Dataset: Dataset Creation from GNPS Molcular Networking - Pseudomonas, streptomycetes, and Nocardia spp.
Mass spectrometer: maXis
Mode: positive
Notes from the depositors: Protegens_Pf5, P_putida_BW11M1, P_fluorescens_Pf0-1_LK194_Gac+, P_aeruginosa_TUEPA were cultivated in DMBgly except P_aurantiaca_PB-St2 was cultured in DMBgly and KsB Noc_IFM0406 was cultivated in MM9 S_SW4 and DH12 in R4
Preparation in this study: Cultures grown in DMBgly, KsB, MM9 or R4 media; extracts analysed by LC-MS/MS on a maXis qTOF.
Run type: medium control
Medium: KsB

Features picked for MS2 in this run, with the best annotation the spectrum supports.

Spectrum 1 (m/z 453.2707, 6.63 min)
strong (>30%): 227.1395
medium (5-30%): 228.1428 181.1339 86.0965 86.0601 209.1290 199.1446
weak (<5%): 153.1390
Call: Composition C22H37N4O6+; not identified further. Class: Carboxylic acids and derivatives.
Peak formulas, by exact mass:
- 86.0601 C4H8NO+
- 86.0965 C5H12N+
- 153.1390 C9H17N2+
- 181.1339 C10H17N2O+
- 199.1446 C10H19N2O2+
- 209.1290 C11H17N2O2+
- 227.1395 C11H19N2O3+

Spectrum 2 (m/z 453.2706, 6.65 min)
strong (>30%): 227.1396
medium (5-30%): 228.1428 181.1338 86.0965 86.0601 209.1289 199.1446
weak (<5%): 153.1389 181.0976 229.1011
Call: Composition C22H37N4O6+; not identified further. Class: Carboxylic acids and derivatives.
Peak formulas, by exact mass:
- 86.0601 C4H8NO+
- 86.0965 C5H12N+
- 153.1389 C9H17N2+
- 181.1338 C10H17N2O+
- 199.1446 C10H19N2O2+
- 209.1289 C11H17N2O2+
- 227.1396 C11H19N2O3+

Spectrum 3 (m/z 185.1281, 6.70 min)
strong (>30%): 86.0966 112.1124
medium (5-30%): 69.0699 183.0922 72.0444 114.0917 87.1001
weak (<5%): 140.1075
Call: Ion C9H17N2O2+, likely [M+H]+ of C9H16N2O2; structure open. Class: Carboxylic acids and derivatives.
Peak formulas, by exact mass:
- 69.0699 C5H9+
- 72.0444 C3H6NO+
- 86.0966 C5H12N+
- 112.1124 C7H14N+
- 114.0917 C6H12NO+
- 140.1075 C8H14NO+
Chance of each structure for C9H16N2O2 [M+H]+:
- 3-[(2S)-Butan-2-yl]-6-methylpiperazine-2,5-dione, CCC(C)C1NC(=O)C(C)NC1=O, p=32%
- 3-methyl-6-(2-methylpropyl)piperazine-2,5-dione, CC(C)CC1NC(=O)C(C)NC1=O, p=7%
- other, p=61%

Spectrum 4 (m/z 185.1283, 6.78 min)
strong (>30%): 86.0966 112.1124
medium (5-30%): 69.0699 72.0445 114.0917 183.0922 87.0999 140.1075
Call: Ion C9H17N2O2+, likely [M+H]+ of C9H16N2O2; structure open. Class: Carboxylic acids and derivatives.
Peak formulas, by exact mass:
- 69.0699 C5H9+
- 72.0445 C3H6NO+
- 86.0966 C5H12N+
- 112.1124 C7H14N+
- 114.0917 C6H12NO+
- 140.1075 C8H14NO+
Chance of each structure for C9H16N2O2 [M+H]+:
- 3-[(2S)-Butan-2-yl]-6-methylpiperazine-2,5-dione, CCC(C)C1NC(=O)C(C)NC1=O, p=32%
- 3-methyl-6-(2-methylpropyl)piperazine-2,5-dione, CC(C)CC1NC(=O)C(C)NC1=O, p=7%
- other, p=61%

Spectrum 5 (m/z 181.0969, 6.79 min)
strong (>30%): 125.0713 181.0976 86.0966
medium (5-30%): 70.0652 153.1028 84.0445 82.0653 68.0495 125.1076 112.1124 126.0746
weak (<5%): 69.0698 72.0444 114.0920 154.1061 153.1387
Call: Composition C9H13N2O2+; not identified further.
Peak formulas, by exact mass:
- 68.0495 C4H6N+
- 69.0698 C5H9+
- 70.0652 C4H8N+
- 72.0444 C3H6NO+
- 82.0653 C5H8N+
- 84.0445 C4H6NO+
- 125.0713 C6H9N2O+
- 125.1076 C7H13N2+
- 153.1028 C8H13N2O+
- 181.0976 C9H13N2O2+ precursor

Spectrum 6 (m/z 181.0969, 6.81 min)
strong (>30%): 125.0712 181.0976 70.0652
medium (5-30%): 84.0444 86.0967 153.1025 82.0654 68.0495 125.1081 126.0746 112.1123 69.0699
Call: Composition C9H13N2O2+; not identified further.
Peak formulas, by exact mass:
- 68.0495 C4H6N+
- 69.0699 C5H9+
- 70.0652 C4H8N+
- 82.0654 C5H8N+
- 84.0444 C4H6NO+
- 125.0712 C6H9N2O+
- 125.1081 C7H13N2+
- 153.1025 C8H13N2O+
- 181.0976 C9H13N2O2+ precursor

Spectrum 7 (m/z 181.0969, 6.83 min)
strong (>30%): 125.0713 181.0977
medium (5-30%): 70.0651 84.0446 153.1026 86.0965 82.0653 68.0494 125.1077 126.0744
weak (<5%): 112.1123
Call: Composition C9H13N2O2+; not identified further.
Peak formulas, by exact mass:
- 68.0494 C4H6N+
- 70.0651 C4H8N+
- 82.0653 C5H8N+
- 84.0446 C4H6NO+
- 125.0713 C6H9N2O+
- 125.1077 C7H13N2+
- 153.1026 C8H13N2O+
- 181.0977 C9H13N2O2+ precursor

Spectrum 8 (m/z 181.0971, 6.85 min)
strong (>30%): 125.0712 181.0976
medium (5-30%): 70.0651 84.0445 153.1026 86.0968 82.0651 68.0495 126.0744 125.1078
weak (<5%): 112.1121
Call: Composition C9H13N2O2+; not identified further.
Peak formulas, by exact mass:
- 68.0495 C4H6N+
- 70.0651 C4H8N+
- 82.0651 C5H8N+
- 84.0445 C4H6NO+
- 125.0712 C6H9N2O+
- 125.1078 C7H13N2+
- 153.1026 C8H13N2O+
- 181.0976 C9H13N2O2+ precursor
